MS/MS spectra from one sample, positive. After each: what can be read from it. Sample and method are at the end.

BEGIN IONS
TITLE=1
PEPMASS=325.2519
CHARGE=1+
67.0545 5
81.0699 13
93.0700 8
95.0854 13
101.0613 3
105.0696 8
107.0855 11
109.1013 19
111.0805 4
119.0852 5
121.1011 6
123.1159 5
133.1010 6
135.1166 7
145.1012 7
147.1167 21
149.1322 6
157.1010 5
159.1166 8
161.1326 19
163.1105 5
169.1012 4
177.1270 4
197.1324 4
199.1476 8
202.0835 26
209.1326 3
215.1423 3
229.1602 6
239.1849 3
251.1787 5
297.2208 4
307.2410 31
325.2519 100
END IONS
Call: Composition C23H33O+; not identified further. Estimated probability 0.98. RT 4.7 min.
Chance of each structure: 0.06 CC12CCC(O)CC1=CCC1C2CCC2(C)C1CC1CCCC(=O)C12 as [M+H-H2O]+; 0.05 CC12CCC(O)CC1CCC1C2CCC23CC4CC4C(=O)C2CCC13 as [M+H-H2O]+; 0.03 CC12CCC3C(C(=O)CC4CC(O)CCC43C)C1CCC2CCCC=O as [M+H-2H2O]+; 0.86 other
Peak formulas, by exact mass: 325.2519 C23H33O+ (precursor); 307.2410 C23H31+ loss of H2O; 297.2208 C21H29O+ loss of C2H4; 251.1787 C19H23+ loss of C4H10O; 215.1423 C15H19O+ loss of C8H14; 209.1326 C16H17+ loss of C7H16O; 199.1476 C15H19+ loss of C8H14O; 197.1324 C15H17+ loss of C8H16O; 177.1270 C12H17O+ loss of C11H16; 169.1012 C13H13+ loss of C10H20O; 161.1326 C12H17+ loss of C11H16O; 159.1166 C12H15+ loss of C11H18O; 157.1010 C12H13+ loss of C11H20O; 149.1322 C11H17+ loss of C12H16O; 147.1167 C11H15+ loss of C12H18O; 145.1012 C11H13+ loss of C12H20O; 135.1166 C10H15+ loss of C13H18O; 133.1010 C10H13+ loss of C13H20O; 123.1159 C9H15+; 121.1011 C9H13+; 119.0852 C9H11+; 111.0805 C7H11O+; 109.1013 C8H13+; 107.0855 C8H11+; 105.0696 C8H9+; 95.0854 C7H11+; 93.0700 C7H9+; 81.0699 C6H9+; 67.0545 C5H7+

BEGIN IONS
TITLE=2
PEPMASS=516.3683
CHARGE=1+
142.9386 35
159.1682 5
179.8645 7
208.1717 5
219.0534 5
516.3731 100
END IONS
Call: No confident match or formula. RT 4.8 min.

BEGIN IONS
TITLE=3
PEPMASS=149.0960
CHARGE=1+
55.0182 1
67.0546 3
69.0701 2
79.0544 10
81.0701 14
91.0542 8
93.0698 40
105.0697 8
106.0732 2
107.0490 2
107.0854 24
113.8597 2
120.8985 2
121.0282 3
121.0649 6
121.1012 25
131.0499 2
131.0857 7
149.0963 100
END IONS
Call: Composition C10H13O+; not identified further. Estimated probability 1.00. RT 4.9 min.
Chance of each structure for C10H14O2 [M+H-H2O]+: 0.04 4-cyclohexa-1,5-dien-1-ylbutanoic acid, O=C(O)CCCC1=CCCC=C1; 0.96 other
Peak formulas, by exact mass: 149.0963 C10H13O+ (precursor); 131.0857 C10H11+ loss of H2O; 121.1012 C9H13+ loss of CO; 121.0649 C8H9O+ loss of C2H4; 107.0854 C8H11+ loss of C2H2O; 107.0490 C7H7O+ loss of C3H6; 105.0697 C8H9+ loss of C2H4O; 93.0698 C7H9+ loss of C3H4O; 91.0542 C7H7+ loss of C3H6O; 81.0701 C6H9+ loss of C4H4O; 79.0544 C6H7+ loss of C4H6O; 69.0701 C5H9+ loss of C5H4O; 67.0546 C5H7+ loss of C5H6O

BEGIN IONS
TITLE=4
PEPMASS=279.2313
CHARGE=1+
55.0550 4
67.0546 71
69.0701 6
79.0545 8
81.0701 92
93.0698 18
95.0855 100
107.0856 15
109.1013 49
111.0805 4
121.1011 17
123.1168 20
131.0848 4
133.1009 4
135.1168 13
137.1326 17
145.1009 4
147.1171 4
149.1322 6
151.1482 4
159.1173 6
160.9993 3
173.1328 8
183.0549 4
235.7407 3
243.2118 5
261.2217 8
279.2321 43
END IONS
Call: Composition C18H31O2+; not identified further. Estimated probability 1.00. RT 4.9 min.
Peak formulas, by exact mass: 279.2321 C18H31O2+ (precursor); 261.2217 C18H29O+ loss of H2O; 243.2118 C18H27+ loss of 2 H2O; 151.1482 C11H19+ loss of C7H12O2; 149.1322 C11H17+ loss of C7H14O2; 147.1171 C11H15+ loss of C7H16O2; 137.1326 C10H17+ loss of C8H14O2; 135.1168 C10H15+ loss of C8H16O2; 133.1009 C10H13+ loss of C8H18O2; 123.1168 C9H15+ loss of C9H16O2; 121.1011 C9H13+ loss of C9H18O2; 109.1013 C8H13+ loss of C10H18O2; 107.0856 C8H11+ loss of C10H20O2; 95.0855 C7H11+ loss of C11H20O2; 93.0698 C7H9+ loss of C11H22O2; 81.0701 C6H9+ loss of C12H22O2; 79.0545 C6H7+; 69.0701 C5H9+; 67.0546 C5H7+; 55.0550 C4H7+

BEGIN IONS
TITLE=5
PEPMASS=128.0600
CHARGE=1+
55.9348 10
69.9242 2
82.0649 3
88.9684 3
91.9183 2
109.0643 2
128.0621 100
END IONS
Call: Unknown. RT 4.9 min.

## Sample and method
Species: Mus musculus
Mass spectrometer: Q Exactive
Run details: latitude and longitude as deposited: 40.10 N, 107.25 W; method: C18 reverse phase, positive mode, Q Exactive; strain: C57BL/6N; treatment: heat-killed Mycobacterium vaccae immunization (vs vehicle); time: day 62; material: feces; setting: normal light:dark cycle; social defeat: SD
Dataset: ONR Primary - Stool
